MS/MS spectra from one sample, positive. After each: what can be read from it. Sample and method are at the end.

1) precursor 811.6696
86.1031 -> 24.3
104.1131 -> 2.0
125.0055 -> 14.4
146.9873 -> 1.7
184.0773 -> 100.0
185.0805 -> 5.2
Ion C47H92N2O6P+, likely [M+H]+ of C47H91N2O6P; structure open. Class: Sphingolipids. Estimated probability 0.95. Retention time: 4.5 min.
Fragment ions: 184.0773 C12H10NO+

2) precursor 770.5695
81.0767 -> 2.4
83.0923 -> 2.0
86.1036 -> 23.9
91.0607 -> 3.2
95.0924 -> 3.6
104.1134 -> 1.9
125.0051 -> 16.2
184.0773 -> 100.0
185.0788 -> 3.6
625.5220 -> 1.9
Ion C43H81NO8P+, likely [M+H]+ of C43H80NO8P; structure open. Class: Glycerophospholipids. Estimated probability 1.00. Retention time: 5.6 min.
Fragment ions: 184.0773 C12H10NO+

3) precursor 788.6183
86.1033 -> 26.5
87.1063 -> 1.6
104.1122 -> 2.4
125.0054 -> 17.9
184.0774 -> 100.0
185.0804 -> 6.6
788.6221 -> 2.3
Ion C44H87NO8P+, likely [M+H]+ of C44H86NO8P; structure open. Class: Glycerophospholipids. Estimated probability 0.95. Retention time: 4.6 min.
Fragment ions: 184.0774 C12H10NO+; 788.6221 precursor

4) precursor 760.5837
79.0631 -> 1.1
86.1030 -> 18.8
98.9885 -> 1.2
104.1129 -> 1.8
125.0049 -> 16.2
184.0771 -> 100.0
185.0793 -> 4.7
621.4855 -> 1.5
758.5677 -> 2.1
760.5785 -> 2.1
Lipid PC 34:1 (C42H82NO8P, [M+H]+), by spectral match. Class: phosphatidylcholine. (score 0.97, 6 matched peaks). Retention time: 5.1 min.
Fragment ions: 184.0771 C12H10NO+; 760.5785 precursor

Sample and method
Sample origin: Mus musculus
Instrument: impact
Material: ear tissue, lesion site or matched center
Time: 8 weeks post-infection
Extract: organic (dichloromethane:methanol 3:1)
Treatment: uninfected control
Data set: Leishmania major ear infection Apr 2017
Keywords: cutaneous leishmaniasis, ear
Repository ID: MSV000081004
